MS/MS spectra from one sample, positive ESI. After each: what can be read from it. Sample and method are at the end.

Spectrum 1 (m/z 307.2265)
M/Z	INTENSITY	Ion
67.0546	22	C5H7+
69.0702	16	C5H9+
79.0544	18	C6H7+
81.0701	35	C6H9+
83.0857	16	C6H11+
91.0542	22	C7H7+
93.0699	28	C7H9+
95.0856	35	C7H11+
97.0649	11	C6H9O+
97.1013	10	C7H13+
105.0700	19	C8H9+
107.0857	25	C8H11+
109.1013	19	C8H13+ (loss of C11H18O3)
111.0806	11	C7H11O+ (loss of C12H20O2)
117.0701	11	C9H9+ (loss of C10H22O3)
119.0857	26	C9H11+ (loss of C10H20O3)
121.0651	10	C8H9O+ (loss of C11H22O2)
121.1013	32
131.0858	20	C10H11+ (loss of C9H20O3)
133.1014	35	C10H13+ (loss of C9H18O3)
135.0808	16	C9H11O+ (loss of C10H20O2)
135.1169	19	C10H15+ (loss of C9H16O3)
145.1014	26	C11H13+ (loss of C8H18O3)
147.1171	24	C11H15+ (loss of C8H16O3)
149.0963	21	C10H13O+ (loss of C9H18O2)
149.1325	11	C11H17+ (loss of C8H14O3)
159.1170	18	C12H15+ (loss of C7H16O3)
161.1325	12	C12H17+ (loss of C7H14O3)
163.1119	13	C11H15O+ (loss of C8H16O2)
173.1327	13	C13H17+ (loss of C6H14O3)
239.1792	12	C18H23+ (loss of CH8O3)
257.1899	14	C18H25O+ (loss of CH6O2)
275.2001	100	C18H27O2+ (loss of CH4O)
276.2036	27
289.2161	14	C19H29O2+ (loss of H2O)
307.2252	18	C19H31O3+ (precursor)
Which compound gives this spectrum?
Composition C19H31O3+; not identified further. tR 4.9 min.
Candidates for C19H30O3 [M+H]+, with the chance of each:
CCC=CCC1C(=O)C=CC1CCCCCCCC(=O)OC, p=10%
other, p=90%

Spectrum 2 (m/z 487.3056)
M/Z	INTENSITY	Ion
81.0701	57	C6H9+
93.0700	38	C7H9+
95.0856	84	C7H11+
97.0649	30
105.0702	37	C8H9+
107.0857	75	C8H11+
109.1015	78	C8H13+
111.0807	25
119.0859	75	C9H11+
121.1015	76
123.1171	25
133.1015	56	C10H13+
135.1173	48	C10H15+
145.1015	61	C11H13+
147.1170	63	C11H15+
149.1328	49	C11H17+
157.1015	41	C12H13+
159.1170	77	C12H15+
161.1328	70	C12H17+
163.1484	27	C12H19+
171.1170	45	C13H15+
173.1327	100	C13H17+
175.1486	69	C13H19+
177.1638	64	C13H21+
183.1176	28	C14H15+
185.1330	57	C14H17+
187.1487	54	C14H19+
189.1276	32
189.1643	59	C14H21+
191.1434	38
193.1593	26	C13H21O+
199.1488	43	C15H19+
201.1647	25	C15H21+
203.1438	29	C14H19O+
423.2878	30	C28H39O3+ (loss of CH2O2 + H2O)
471.3101	31
Best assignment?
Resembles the [M+H]+ spectrum of ilexgeninA (CC1CCC2(C(=O)O)CCC3(C)C(=CCC4C5(C)CCC(O)C(C)(C(=O)O)C5CCC43C)C2C1(C)O, m/z 503.3367); the precursor differs by -CH4. Formula C29H42O6, [M+H]+. The link is tentative. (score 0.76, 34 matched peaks). tR 4.9 min.

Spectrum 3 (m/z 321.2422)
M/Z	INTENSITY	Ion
55.0552	22	C4H7+
67.0546	35	C5H7+
69.0702	57	C5H9+
71.0495	26	C4H7O+
80.0497	57
81.0701	84	C6H9+
83.0858	44	C6H11+
93.0700	61	C7H9+
95.0492	84	C6H7O+
95.0866	100	C7H11+
97.1024	25	C7H13+
105.0713	31	C8H9+
107.0856	89	C8H11+
109.0661	34	C7H9O+
109.1013	83	C8H13+
111.0807	26	C7H11O+
119.0859	44	C9H11+
121.1015	65
123.1172	49	C9H15+ (loss of C11H18O3)
133.1031	42
135.1171	78	C10H15+ (loss of C10H18O3)
137.0619	29
137.0965	35	C9H13O+ (loss of C11H20O2)
137.1346	23
145.1018	27	C11H13+ (loss of C9H20O3)
147.1173	42	C11H15+ (loss of C9H18O3)
149.1332	38	C11H17+ (loss of C9H16O3)
153.1300	29
159.1193	21
161.1326	26	C12H17+ (loss of C8H16O3)
173.1350	20
175.1484	45	C13H19+ (loss of C7H14O3)
177.1666	22
193.1620	24
303.2309	65	C20H31O2+ (loss of H2O)
305.2521	31
What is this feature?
Likely formula C20H32O3 ([M+H]+, ion C20H33O3+). tR 4.8 min.

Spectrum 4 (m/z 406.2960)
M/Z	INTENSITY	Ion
81.0700	3
95.0856	3
105.0699	2
107.0856	3
109.1014	3
119.0857	4
121.1013	3
133.1013	3
145.1014	13	C11H13+
147.1170	34	C11H15+
148.1204	4
159.1170	5	C12H15+
161.1325	6	C12H17+
165.1275	6	C11H17O+
185.1325	2
197.1327	3
199.1484	5	C15H19+
211.1487	4
213.1640	5	C16H21+ (loss of C8H19NO4)
229.1589	3
231.1744	2
243.1378	3
245.1536	2
307.2413	9	C23H31+ (loss of CH9NO4)
325.2522	71	C23H33O+ (loss of CH7NO3)
326.2556	22
335.2365	9	C24H31O+ (loss of H9NO3)
336.2399	3
353.2474	21	C24H33O2+ (loss of 2 H2O + NH3)
354.2507	6
355.2624	3
371.2581	100	C24H35O3+ (loss of H2O + NH3)
372.2616	32
373.2666	5
389.2688	23	C24H37O4+ (loss of NH3)
390.2716	7
Annotation?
Likely formula C24H36O4 ([M+NH4]+, ion C24H40NO4+). Class: Steroids and steroid derivatives. tR 4.9 min.
Candidates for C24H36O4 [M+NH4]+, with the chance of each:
3,12-Diketocholanic acid, CC(CCC(=O)O)C1CCC2C3CCC4CC(=O)CCC4(C)C3CC(=O)C12C, p=45%
3,7-Diketocholanic acid, CC(CCC(=O)O)C1CCC2C3C(=O)CC4CC(=O)CCC4(C)C3CCC12C, p=7%
other, p=48%

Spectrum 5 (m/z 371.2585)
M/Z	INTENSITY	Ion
81.0701	11	C6H9+
93.0699	8	C7H9+
95.0856	13	C7H11+
105.0699	12	C8H9+
107.0856	15	C8H11+
109.1013	10	C8H13+
119.0857	13	C9H11+
121.1013	10
131.0860	7	C10H11+
133.1014	15	C10H13+
135.1171	8	C10H15+
145.1014	40	C11H13+
147.1171	100	C11H15+
148.1205	13
157.1010	6	C12H13+
159.1169	20	C12H15+
161.1326	18	C12H17+
165.1276	12	C11H17O+
171.1172	5	C13H15+
173.1327	8	C13H17+ (loss of C11H18O3)
185.1329	7	C14H17+ (loss of C10H18O3)
187.1484	6	C14H19+ (loss of C10H16O3)
197.1331	9	C15H17+ (loss of C9H18O3)
199.1485	20	C15H19+ (loss of C9H16O3)
211.1485	13	C16H19+ (loss of C8H16O3)
213.1640	17	C16H21+ (loss of C8H14O3)
227.1790	7	C17H23+ (loss of C7H12O3)
307.2412	17	C23H31+ (loss of CH2O2 + H2O)
325.2523	91	C23H33O+ (loss of CH2O2)
326.2557	26
335.2365	12	C24H31O+ (loss of 2 H2O)
337.2526	15
353.2474	22	C24H33O2+ (loss of H2O)
354.2508	6
355.2632	64
371.2585	29	C24H35O3+ (precursor)
Best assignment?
Composition C24H35O3+; not identified further. Class: Steroids and steroid derivatives. Possibly an in-source product of scan 4. tR 4.9 min.

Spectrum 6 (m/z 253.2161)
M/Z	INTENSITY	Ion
55.0547	33	C4H7+ (loss of C12H22O2)
57.0708	34	C4H9+ (loss of C12H20O2)
67.0546	30	C5H7+ (loss of C11H22O2)
69.0702	100	C5H9+ (loss of C11H20O2)
71.0863	15	C5H11+ (loss of C11H18O2)
79.0551	15	C6H7+ (loss of C10H22O2)
81.0701	74	C6H9+ (loss of C10H20O2)
83.0857	81	C6H11+ (loss of C10H18O2)
91.0551	15	C7H7+ (loss of C9H22O2)
93.0699	29	C7H9+ (loss of C9H20O2)
95.0856	81	C7H11+ (loss of C9H18O2)
97.0660	14	C6H9O+ (loss of C10H20O)
97.1013	64	C7H13+ (loss of C9H16O2)
98.1054	14
105.0711	14	C8H9+ (loss of C8H20O2)
107.0855	32	C8H11+ (loss of C8H18O2)
109.1014	55	C8H13+ (loss of C8H16O2)
111.0815	16	C7H11O+ (loss of C9H18O)
111.1170	23	C8H15+ (loss of C8H14O2)
119.0857	26	C9H11+ (loss of C7H18O2)
121.1014	53
123.1186	18
133.1015	32	C10H13+ (loss of C6H16O2)
135.1171	46	C10H15+ (loss of C6H14O2)
137.0981	15
137.1346	14
139.1139	16
147.1171	39
149.1348	13
151.1138	14
161.1326	33
165.1299	14
217.1952	41	C16H25+ (loss of 2 H2O)
218.2013	13
235.2059	34	C16H27O+ (loss of H2O)
253.2177	32	C16H29O2+ (precursor)
What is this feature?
Composition C16H29O2+; not identified further. Class: Fatty Acyls. tR 4.7 min.

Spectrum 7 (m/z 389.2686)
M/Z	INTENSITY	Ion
81.0701	5	C6H9+
95.0855	7	C7H11+
105.0699	6	C8H9+
107.0856	8	C8H11+
109.1013	7	C8H13+
119.0857	8	C9H11+
121.1013	6
133.1014	9	C10H13+
145.1014	32	C11H13+
147.1170	80	C11H15+
148.1203	10
149.0235	13	C8H5O3+
157.1012	6	C12H13+
159.1169	11	C12H15+
161.1325	12	C12H17+
165.1275	11	C11H17O+
185.1328	5	C14H17+
197.1329	7	C15H17+ (loss of C9H20O4)
199.1485	13	C15H19+ (loss of C9H18O4)
211.1484	10	C16H19+ (loss of C8H18O4)
213.1640	13	C16H21+ (loss of C8H16O4)
229.1586	5	C16H21O+ (loss of C8H16O3)
231.1745	5	C16H23O+ (loss of C8H14O3)
243.1377	5	C16H19O2+ (loss of C8H18O2)
307.2413	15	C23H31+ (loss of CH6O4)
308.2445	5
309.2567	8	C23H33+ (loss of CH4O4)
325.2522	100	C23H33O+ (loss of CH2O2 + H2O)
326.2556	30
335.2365	13	C24H31O+ (loss of 3 H2O)
353.2475	28	C24H33O2+ (loss of 2 H2O)
354.2510	8
355.2627	9
371.2582	53	C24H35O3+ (loss of H2O)
372.2617	17
373.2713	5
What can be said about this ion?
Composition C24H37O4+; not identified further. Class: Steroids and steroid derivatives. tR 4.9 min.

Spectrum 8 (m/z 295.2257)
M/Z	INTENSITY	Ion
55.0548	24	C4H7+
57.0704	30	C4H9+
67.0546	80	C5H7+
69.0702	40	C5H9+
71.0858	71	C5H11+
79.0544	34	C6H7+
81.0701	100	C6H9+
83.0857	46	C6H11+
85.0285	18	C4H5O2+
91.0552	19	C7H7+
93.0700	49	C7H9+
95.0856	100	C7H11+
97.1012	49	C7H13+ (loss of C11H18O3)
99.0805	72	C6H11O+ (loss of C12H20O2)
105.0700	26	C8H9+ (loss of C10H22O3)
107.0856	46	C8H11+ (loss of C10H20O3)
109.1013	63	C8H13+ (loss of C10H18O3)
119.0858	28	C9H11+ (loss of C9H20O3)
121.1014	55
123.0443	20	C7H7O2+ (loss of C11H24O)
123.1170	34	C9H15+ (loss of C9H16O3)
125.0964	39	C8H13O+ (loss of C10H18O2)
133.0651	34	C9H9O+ (loss of C9H22O2)
133.1013	36	C10H13+ (loss of C8H18O3)
135.1171	43	C10H15+ (loss of C8H16O3)
145.1013	21	C11H13+ (loss of C7H18O3)
147.1190	34
149.1326	24	C11H17+ (loss of C7H14O3)
151.1120	50	C10H15O+ (loss of C8H16O2)
161.1324	30	C12H17+ (loss of C6H14O3)
163.1118	27	C11H15O+ (loss of C7H16O2)
179.1458	19
221.1171	23
277.2158	77	C18H29O2+ (loss of H2O)
278.2192	21
279.2314	54
Best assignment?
Composition C18H31O3+; not identified further. tR 4.9 min.

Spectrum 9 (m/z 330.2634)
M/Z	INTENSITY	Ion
55.0548	24	C4H7+
67.0546	64	C5H7+
69.0702	39	C5H9+
71.0859	26	C5H11+
79.0544	33	C6H7+
81.0701	100	C6H9+
83.0857	35	C6H11+
91.0542	16	C7H7+
93.0700	51	C7H9+
95.0856	80	C7H11+
97.1023	42	C7H13+
99.0816	25	C6H11O+
105.0700	18	C8H9+
107.0856	37	C8H11+
109.1014	69	C8H13+
119.0859	26	C9H11+
121.1028	47
123.1170	28	C9H15+
125.0964	45	C8H13O+
133.1032	28
135.1171	36	C10H15+ (loss of C8H21NO4)
139.1121	39	C9H15O+ (loss of C9H21NO3)
147.1172	22	C11H15+ (loss of C7H21NO4)
149.0963	49	C10H13O+ (loss of C8H23NO3)
149.1327	21	C11H17+ (loss of C7H19NO4)
151.1119	21	C10H15O+ (loss of C8H21NO3)
155.1068	20	C9H15O2+ (loss of C9H21NO2)
159.1168	15	C12H15+ (loss of C6H21NO4)
161.1325	20	C12H17+ (loss of C6H19NO4)
173.1198	42
189.1124	49	C9H17O4+ (loss of C9H19N)
195.1389	18
277.2158	77	C18H29O2+ (loss of 2 H2O + NH3)
278.2195	21
279.2312	54
295.2260	28	C18H31O3+ (loss of H2O + NH3)
Best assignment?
Composition C18H36NO4+; not identified further. tR 4.9 min.

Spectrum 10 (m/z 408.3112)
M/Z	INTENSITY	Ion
81.0700	7	C6H9+
95.0855	7	C7H11+
105.0699	4	C8H9+
107.0856	7	C8H11+
109.1013	8	C8H13+
119.0857	6	C9H11+
121.1013	6
133.1013	6	C10H13+
135.1171	5	C10H15+
145.1014	38	C11H13+
146.1048	5
147.1170	8	C11H15+
149.1326	16	C11H17+
159.1169	7	C12H15+
161.1324	6	C12H17+
163.1481	5	C12H19+
187.1483	4	C14H19+
199.1483	9	C15H19+
201.1643	9	C15H21+
213.1639	7	C16H21+ (loss of C8H21NO4)
215.1794	12	C16H23+ (loss of C8H19NO4)
227.1791	5
245.1533	6
255.1739	4
259.1688	4
309.2569	100	C23H33+ (loss of CH9NO4)
310.2603	31
319.2417	8
337.2522	25	C24H33O+ (loss of H9NO3)
338.2553	8
355.2632	80	C24H35O2+ (loss of 2 H2O + NH3)
356.2665	25
373.2738	79	C24H37O3+ (loss of H2O + NH3)
374.2773	26
391.2845	23	C24H39O4+ (loss of NH3)
392.2903	7
What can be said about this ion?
C24H38O4, [M+NH4]+: 12-Ketolithocholic acid or an isomer (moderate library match). CC(CCC(=O)O)C1CCC2C3CCC4CC(O)CCC4(C)C3CC(=O)C12C. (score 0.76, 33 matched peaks). tR 4.8 min.

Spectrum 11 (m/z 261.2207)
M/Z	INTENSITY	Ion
55.0548	7	C4H7+
57.0709	6	C4H9+
67.0546	23	C5H7+ (loss of C13H22O)
69.0702	9	C5H9+ (loss of C13H20O)
79.0544	15	C6H7+ (loss of C12H22O)
81.0701	38	C6H9+ (loss of C12H20O)
83.0857	10	C6H11+ (loss of C12H18O)
85.0649	6	C5H9O+ (loss of C13H20)
91.0543	12	C7H7+ (loss of C11H22O)
93.0700	29	C7H9+ (loss of C11H20O)
95.0856	33	C7H11+ (loss of C11H18O)
97.0659	6	C6H9O+ (loss of C12H20)
105.0712	13	C8H9+ (loss of C10H20O)
107.0856	22	C8H11+ (loss of C10H18O)
109.1013	20	C8H13+ (loss of C10H16O)
119.0858	19	C9H11+ (loss of C9H18O)
121.1014	61
122.1062	5
123.1185	7
131.0857	16	C10H11+ (loss of C8H18O)
133.1015	24	C10H13+ (loss of C8H16O)
135.1171	40	C10H15+ (loss of C8H14O)
145.1014	16	C11H13+ (loss of C7H16O)
147.1172	28	C11H15+ (loss of C7H14O)
149.1327	19	C11H17+ (loss of C7H12O)
159.1171	9	C12H15+ (loss of C6H14O)
161.1326	27	C12H17+ (loss of C6H12O)
163.1481	10	C12H19+ (loss of C6H10O)
173.1328	11	C13H17+ (loss of C5H12O)
175.1485	12	C13H19+ (loss of C5H10O)
187.1509	5
201.1678	5
243.2106	36	C18H27+ (loss of H2O)
244.2137	8
245.2269	11
261.2209	100	C18H29O+ (precursor)
Identity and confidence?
Composition C18H29O+; not identified further. tR 4.7 min.

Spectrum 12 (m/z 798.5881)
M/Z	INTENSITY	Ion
145.1014	9	C11H13+
149.1323	4
201.1646	3
215.1792	3
245.1539	3
309.2569	51	C23H33+
310.2600	13
319.2415	4
327.2676	2
337.2525	14	C24H33O+
338.2543	3
355.2632	47	C24H35O2+
356.2664	10
373.2738	75	C24H37O3+
374.2774	19
391.2844	100	C24H39O4+
392.2878	26
393.2915	3
447.3481	2
What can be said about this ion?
Composition C48H80NO8+; not identified further. Another ion of the same compound would help confirm this. tR 4.8 min.

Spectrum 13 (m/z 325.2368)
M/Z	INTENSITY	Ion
67.0546	22	C5H7+
69.0702	13	C5H9+
79.0544	12	C6H7+
81.0700	39	C6H9+
83.0857	16	C6H11+
91.0543	21	C7H7+
93.0700	22	C7H9+
95.0856	40	C7H11+
97.1013	12	C7H13+
105.0700	18	C8H9+
107.0492	11	C7H7O+
107.0856	20	C8H11+
109.1014	21	C8H13+
111.0806	11	C7H11O+
117.0714	13	C9H9+
119.0858	27	C9H11+
121.1013	23
131.0857	24	C10H11+ (loss of C9H22O4)
133.1014	31	C10H13+ (loss of C9H20O4)
135.0807	11	C9H11O+ (loss of C10H22O3)
135.1171	18	C10H15+ (loss of C9H18O4)
145.1013	19	C11H13+ (loss of C8H20O4)
147.1171	21	C11H15+ (loss of C8H18O4)
149.0962	17	C10H13O+ (loss of C9H20O3)
157.1013	9	C12H13+ (loss of C7H20O4)
159.1169	16	C12H15+ (loss of C7H18O4)
161.1326	13	C12H17+ (loss of C7H16O4)
163.1117	11	C11H15O+ (loss of C8H18O3)
171.1194	9
173.1326	16	C13H17+ (loss of C6H16O4)
177.1277	11	C12H17O+ (loss of C7H16O3)
239.1795	12	C18H23+ (loss of CH10O4)
257.1898	17	C18H25O+ (loss of CH8O3)
275.2001	100	C18H27O2+ (loss of CH6O2)
276.2036	24
289.2156	12	C19H29O2+ (loss of 2 H2O)
Which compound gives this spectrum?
Composition C19H33O4+; not identified further. tR 4.8 min.

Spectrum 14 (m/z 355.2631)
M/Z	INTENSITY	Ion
69.0702	6	C5H9+
81.0701	18	C6H9+
83.0857	6	C6H11+
86.0965	7
93.0700	9	C7H9+
95.0856	18	C7H11+
105.0699	7	C8H9+
107.0856	16	C8H11+
109.1013	15	C8H13+
119.0856	9	C9H11+
121.1013	14
133.1014	12	C10H13+
135.1171	15	C10H15+
145.1014	63	C11H13+
146.1048	8
147.1171	17	C11H15+
149.1327	32	C11H17+
159.1169	13	C12H15+ (loss of C12H20O2)
161.1325	17	C12H17+ (loss of C12H18O2)
163.1482	9	C12H19+ (loss of C12H16O2)
173.1331	6	C13H17+ (loss of C11H18O2)
175.1486	7	C13H19+ (loss of C11H16O2)
185.1325	6	C14H17+ (loss of C10H18O2)
186.2217	7
199.1485	13	C15H19+ (loss of C9H16O2)
201.1640	11	C15H21+ (loss of C9H14O2)
213.1643	10	C16H21+ (loss of C8H14O2)
215.1795	11	C16H23+ (loss of C8H12O2)
216.1970	6
227.1791	7	C17H23+ (loss of C7H12O2)
245.1533	8	C16H21O2+ (loss of C8H14)
247.1693	7	C16H23O2+ (loss of C8H12)
309.2570	100	C23H33+ (loss of CH2O2)
310.2605	28
337.2522	16	C24H33O+ (loss of H2O)
355.2633	85	C24H35O2+ (precursor)
What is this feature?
Composition C24H35O2+; not identified further. Class: Steroids and steroid derivatives. tR 4.8 min.

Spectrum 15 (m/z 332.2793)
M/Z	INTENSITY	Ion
55.0548	10	C4H7+
67.0546	49	C5H7+
69.0702	21	C5H9+
71.0495	10	C4H7O+
81.0701	98	C6H9+
83.0857	20	C6H11+
85.0650	11	C5H9O+
93.0699	18	C7H9+
95.0856	100	C7H11+
97.1013	16	C7H13+
107.0857	18	C8H11+
109.1014	71	C8H13+
119.0857	14	C9H11+
121.1014	34
123.1170	45	C9H15+
131.0858	10	C10H11+
133.1014	15	C10H13+ (loss of C8H25NO4)
135.1172	29	C10H15+ (loss of C8H23NO4)
137.1329	14	C10H17+ (loss of C8H21NO4)
139.0757	14	C8H11O2+ (loss of C10H27NO2)
145.1017	11	C11H13+ (loss of C7H25NO4)
147.1172	18	C11H15+ (loss of C7H23NO4)
149.1328	11	C11H17+ (loss of C7H21NO4)
155.1090	10
161.1348	20
173.1198	22
173.1349	10
201.1642	19	C15H21+ (loss of C3H17NO4)
219.1745	17	C15H23O+ (loss of C3H15NO3)
243.2107	13	C18H27+ (loss of H11NO4)
251.2007	22	C16H27O2+ (loss of C2H11NO2)
261.2212	27	C18H29O+ (loss of H9NO3)
265.1794	10
279.2315	71	C18H31O2+ (loss of 2 H2O + NH3)
280.2350	19
297.2473	16
Best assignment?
Likely formula C18H34O4 ([M+NH4]+, ion C18H38NO4+). tR 4.7 min.

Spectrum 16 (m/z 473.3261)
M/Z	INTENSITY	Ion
81.0701	37	C6H9+
93.0699	29	C7H9+
95.0856	69	C7H11+
105.0700	24	C8H9+
107.0856	50	C8H11+
109.1013	43	C8H13+
119.0857	53	C9H11+
121.1013	47
133.1014	42	C10H13+
135.1171	35	C10H15+
145.1014	54	C11H13+
147.1170	53	C11H15+
149.0963	88	C10H13O+
149.1327	42	C11H17+
159.1169	60	C12H15+
161.1325	57	C12H17+
163.1481	33	C12H19+
171.1169	32	C13H15+
173.1327	71	C13H17+
175.1484	72	C13H19+
177.1640	30	C13H21+
185.1328	46	C14H17+
187.1484	100	C14H19+
189.1277	23	C13H17O+
189.1641	36	C14H21+
191.1433	39	C13H19O+
193.1593	22	C13H21O+
199.1485	51	C15H19+
201.1642	51	C15H21+
203.1433	25	C14H19O+
205.1589	25	C14H21O+
217.1588	22	C15H21O+
233.1537	43	C15H21O2+
245.1536	30
409.3096	23	C28H41O2+ (loss of CH2O2 + H2O)
437.3051	33	C29H41O3+ (loss of 2 H2O)
What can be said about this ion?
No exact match. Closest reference: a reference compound, C=C(C)C1CCC2(C(=O)O)CCC3(C)C(CCC4C5(C)CCC(=O)C(C)(C)C5C(O)CC43C)C12 ([M+H]+ 471.3469), shifted by +1.9793 (+O -CH2). Formula C29H44O5, [M+H]+. The scaffold is a hypothesis. tR 4.8 min.

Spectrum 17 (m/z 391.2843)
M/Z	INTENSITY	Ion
57.0704	11	C4H9+
71.0859	14	C5H11+
81.0700	16	C6H9+
95.0855	14	C7H11+
105.0699	9	C8H9+
107.0856	15	C8H11+
109.1013	15	C8H13+
119.0858	12	C9H11+
121.1014	11
133.1014	12	C10H13+
145.1014	52	C11H13+
146.1048	15
147.1171	33	C11H15+
148.1204	20
149.0235	100	C8H5O3+
149.1329	17	C11H17+
150.0268	9
159.1169	17	C12H15+
161.1325	17	C12H17+
167.0340	13	C8H7O4+
199.1487	14	C15H19+ (loss of C9H20O4)
201.1644	11	C15H21+ (loss of C9H18O4)
213.1642	14	C16H21+ (loss of C8H18O4)
215.1799	15	C16H23+ (loss of C8H16O4)
309.2570	89	C23H33+ (loss of CH6O4)
310.2604	25
319.2419	9	C24H31+ (loss of H8O4)
326.2557	42
327.2617	22
337.2519	27	C24H33O+ (loss of 3 H2O)
354.2513	12
355.2629	82	C24H35O2+ (loss of 2 H2O)
356.2664	26
372.2618	25
373.2725	39	C24H37O3+ (loss of H2O)
374.2763	11
Which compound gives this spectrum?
Composition C24H39O4+; not identified further. Class: Steroids and steroid derivatives. tR 4.9 min.

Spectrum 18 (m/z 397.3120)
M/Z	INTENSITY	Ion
55.0551	13	C4H7+
57.0708	13	C4H9+
67.0545	20	C5H7+
69.0703	26	C5H9+
71.0864	15	C5H11+
79.0551	15	C6H7+
81.0701	96	C6H9+
83.0864	18	C6H11+
93.0699	34	C7H9+
95.0856	62	C7H11+
97.1014	22	C7H13+
105.0701	36	C8H9+
107.0856	42	C8H11+
109.1013	57	C8H13+
119.0857	34	C9H11+
121.1012	29
123.1170	20	C9H15+
131.0859	26	C10H11+
133.1015	48	C10H13+
135.1169	29	C10H15+
145.1013	67	C11H13+
147.1172	44	C11H15+
149.1346	15
157.1016	22	C12H13+
159.1169	75	C12H15+
161.1324	39	C12H17+
173.1334	35	C13H17+
175.1489	22	C13H19+
185.1351	16
187.1512	14
199.1488	26	C15H19+ (loss of C12H22O2)
213.1673	17
227.1830	15
255.2118	21	C19H27+ (loss of C8H14O2)
381.3152	21
397.3081	100	C27H41O2+ (precursor)
Identity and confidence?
Composition C27H41O2+; not identified further. Class: Steroids and steroid derivatives. tR 4.8 min.
Candidates, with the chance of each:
3beta,7alpha-Dihydroxy-5-cholestenoate, CC(CCCC(C)C1CCC2C3C(O)C=C4CC(O)CCC4(C)C3CCC12C)C(=O)O as [M+H-2H2O]+, p=22%
CC(CCCC(C)C1CCC2C3C=CC4=CC(O)CCC4(C)C3CCC12C)C(=O)O as [M+H-H2O]+, p=4%
3beta,4beta-dihydroxycholest-5-en-26-oate, CC(CCCC(C)C1CCC2C3CC=C4C(O)C(O)CCC4(C)C3CCC12C)C(=O)O as [M+H-2H2O]+, p=4%
other, p=70%

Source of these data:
Species: Mus musculus
Instrument: Q-Exactive
Preparation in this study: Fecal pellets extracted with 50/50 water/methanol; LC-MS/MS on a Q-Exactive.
This injection: extract: 50/50 water/methanol; cage: 3; genotype: LDLR knockout; medium: high-fat diet; treatment: room air control; material: feces; dose: 8 weeks; setting: On counter; latitude and longitude as deposited: 32.84 N, 117.26 W; time: collection 1
Study: Mouse Fecal Metabolites
